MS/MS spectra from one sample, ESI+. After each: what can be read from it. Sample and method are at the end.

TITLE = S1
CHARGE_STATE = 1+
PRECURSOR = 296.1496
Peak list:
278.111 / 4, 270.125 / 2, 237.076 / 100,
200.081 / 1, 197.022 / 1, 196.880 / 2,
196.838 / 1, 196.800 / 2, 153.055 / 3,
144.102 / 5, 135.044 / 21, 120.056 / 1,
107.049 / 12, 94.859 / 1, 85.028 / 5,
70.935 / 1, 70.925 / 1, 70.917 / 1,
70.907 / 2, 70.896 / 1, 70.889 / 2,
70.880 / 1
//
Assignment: Composition C15H22NO5+; not identified further. (p = 1.00). Observed at 4.1 min.
Peak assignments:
  85.028 = C4H5O2+
  107.049 = C7H7O+
  135.044 = C8H7O2+
  144.102 = C7H14NO2+
  237.076 = C12H13O5+ (loss of C3H9N)

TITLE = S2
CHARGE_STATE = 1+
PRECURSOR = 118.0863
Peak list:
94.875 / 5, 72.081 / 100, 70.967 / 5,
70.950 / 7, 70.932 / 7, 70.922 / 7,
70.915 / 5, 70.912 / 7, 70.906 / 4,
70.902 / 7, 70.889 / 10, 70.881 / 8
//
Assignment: Composition C5H12NO2+; not identified further. (p = 0.99). Observed at 4.1 min.
Peak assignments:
  72.081 = C4H10N+ (loss of CH2O2)

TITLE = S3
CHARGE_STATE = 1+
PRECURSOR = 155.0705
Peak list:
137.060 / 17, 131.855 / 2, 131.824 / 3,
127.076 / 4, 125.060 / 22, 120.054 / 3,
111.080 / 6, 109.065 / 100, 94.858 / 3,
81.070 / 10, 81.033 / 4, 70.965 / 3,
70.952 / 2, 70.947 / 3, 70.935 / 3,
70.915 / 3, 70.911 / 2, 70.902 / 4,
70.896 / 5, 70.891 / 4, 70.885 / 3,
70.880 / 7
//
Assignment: Composition C8H11O3+; not identified further. (p = 1.00). Observed at 4.4 min.
Peak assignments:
  81.070 = C6H9+ (loss of C2H2O3)
  109.065 = C7H9O+ (loss of CH2O2)
  111.080 = C7H11O+ (loss of CO2)
  125.060 = C7H9O2+ (loss of CH2O)
  127.076 = C7H11O2+ (loss of CO)
  137.060 = C8H9O2+ (loss of H2O)

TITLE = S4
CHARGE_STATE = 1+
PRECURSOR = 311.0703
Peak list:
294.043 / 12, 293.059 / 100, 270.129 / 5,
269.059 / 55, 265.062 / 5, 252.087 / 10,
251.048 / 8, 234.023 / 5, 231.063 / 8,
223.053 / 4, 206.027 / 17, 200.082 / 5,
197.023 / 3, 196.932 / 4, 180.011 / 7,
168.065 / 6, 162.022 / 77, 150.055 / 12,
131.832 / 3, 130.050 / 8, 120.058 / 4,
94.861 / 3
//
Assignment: Ion C13H15N2O5S+, likely [M+H]+ of C13H14N2O5S; structure open. Class: Carboxylic acids and derivatives. (p = 0.90). Observed at 4.4 min.
Peak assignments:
  130.050 = C5H8NO3+
  150.055 = C8H8NO2+
  162.022 = C5H8NO3S+
  168.065 = C8H10NO3+
  180.011 = C8H6NO2S+
  206.027 = C10H8NO2S+
  223.053 = C10H11N2O2S+ (loss of C3H4O3)
  251.048 = C11H11N2O3S+ (loss of C2H4O2)
  252.087 = C12H14NO5+ (loss of CHNS)
  269.059 = C11H13N2O4S+ (loss of C2H2O)
  293.059 = C13H13N2O4S+ (loss of H2O)
  294.043 = C13H12NO5S+ (loss of NH3)

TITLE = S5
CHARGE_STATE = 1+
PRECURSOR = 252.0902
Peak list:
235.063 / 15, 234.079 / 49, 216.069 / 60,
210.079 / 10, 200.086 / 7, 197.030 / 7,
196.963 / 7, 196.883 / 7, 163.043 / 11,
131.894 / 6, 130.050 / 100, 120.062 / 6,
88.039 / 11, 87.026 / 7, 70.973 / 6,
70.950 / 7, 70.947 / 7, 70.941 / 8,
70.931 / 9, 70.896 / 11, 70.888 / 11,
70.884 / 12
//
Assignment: Ion C9H18NO5S+, likely [M+H]+ of C9H17NO5S; structure open. (p = 0.94). Observed at 1.7 min.
Candidates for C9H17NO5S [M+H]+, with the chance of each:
  N-Acetyl-S- (3,4-dihydroxybutyl)-cysteine, CC(=O)NC(CSCCC(O)CO)C(=O)O: 0.15
  CC(=O)NC(CSCC(O)C(C)O)C(=O)O (in silico): 0.03
  not listed: 0.82
Peak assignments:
  87.026 = C4H7S+
  88.039 = C3H6NO2+
  130.050 = C5H8NO3+
  163.043 = C6H11O3S+ (loss of C3H7NO2)
  210.079 = C7H16NO4S+ (loss of C2H2O)
  216.069 = C9H14NO3S+ (loss of 2 H2O)
  234.079 = C9H16NO4S+ (loss of H2O)
  235.063 = C9H15O5S+ (loss of NH3)

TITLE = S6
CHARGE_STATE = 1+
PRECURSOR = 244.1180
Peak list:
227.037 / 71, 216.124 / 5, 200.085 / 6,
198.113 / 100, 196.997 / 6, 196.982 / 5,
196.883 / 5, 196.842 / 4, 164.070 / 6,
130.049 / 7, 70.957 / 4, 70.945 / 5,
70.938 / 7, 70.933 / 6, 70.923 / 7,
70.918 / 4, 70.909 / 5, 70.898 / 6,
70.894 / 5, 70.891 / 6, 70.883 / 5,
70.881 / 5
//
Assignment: Composition C11H18NO5+; not identified further. (p = 0.95). Observed at 3.9 min.
Peak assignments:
  130.049 = C5H8NO3+
  164.070 = C9H10NO2+ (loss of C2H8O3)
  198.113 = C10H16NO3+ (loss of CH2O2)

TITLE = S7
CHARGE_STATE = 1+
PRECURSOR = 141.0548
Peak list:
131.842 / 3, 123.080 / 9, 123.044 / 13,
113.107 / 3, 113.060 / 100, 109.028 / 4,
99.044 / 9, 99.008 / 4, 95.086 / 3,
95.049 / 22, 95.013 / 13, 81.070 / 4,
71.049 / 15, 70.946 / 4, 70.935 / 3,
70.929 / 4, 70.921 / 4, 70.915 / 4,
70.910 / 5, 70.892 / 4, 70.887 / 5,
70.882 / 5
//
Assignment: Composition C7H9O3+; not identified further. (p = 0.99). Observed at 4.0 min.
Peak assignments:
  71.049 = C4H7O+ (loss of C3H2O2)
  95.013 = C5H3O2+ (loss of C2H6O)
  95.049 = C6H7O+ (loss of CH2O2)
  99.044 = C5H7O2+ (loss of C2H2O)
  109.028 = C6H5O2+ (loss of CH4O)
  113.060 = C6H9O2+ (loss of CO)
  123.044 = C7H7O2+ (loss of H2O)

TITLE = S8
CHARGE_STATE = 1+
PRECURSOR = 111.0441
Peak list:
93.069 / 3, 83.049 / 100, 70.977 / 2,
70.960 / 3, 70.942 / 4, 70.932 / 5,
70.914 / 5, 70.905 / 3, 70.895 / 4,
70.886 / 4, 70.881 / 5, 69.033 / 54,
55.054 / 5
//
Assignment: Composition C6H7O2+; not identified further. (p = 1.00). Observed at 4.1 min.
Candidates, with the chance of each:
  Hydroquinone, Oc1ccc(O)cc1 as [M+H]+: 0.15
  5-acetyloxolan-2-one, CC(=O)C1CCC(=O)O1 as [M+H-H2O]+: 0.06
  not listed: 0.79
Peak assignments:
  55.054 = C4H7+ (loss of C2O2)
  69.033 = C4H5O+ (loss of C2H2O)
  83.049 = C5H7O+ (loss of CO)

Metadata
Organism or sample type: Homo sapiens
MS platform: LTQ Orbitrap
Time: 24 h
Method: positive ionization, DDA, LTQ Orbitrap
Treatment: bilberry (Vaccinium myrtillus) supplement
Material: urine
Title: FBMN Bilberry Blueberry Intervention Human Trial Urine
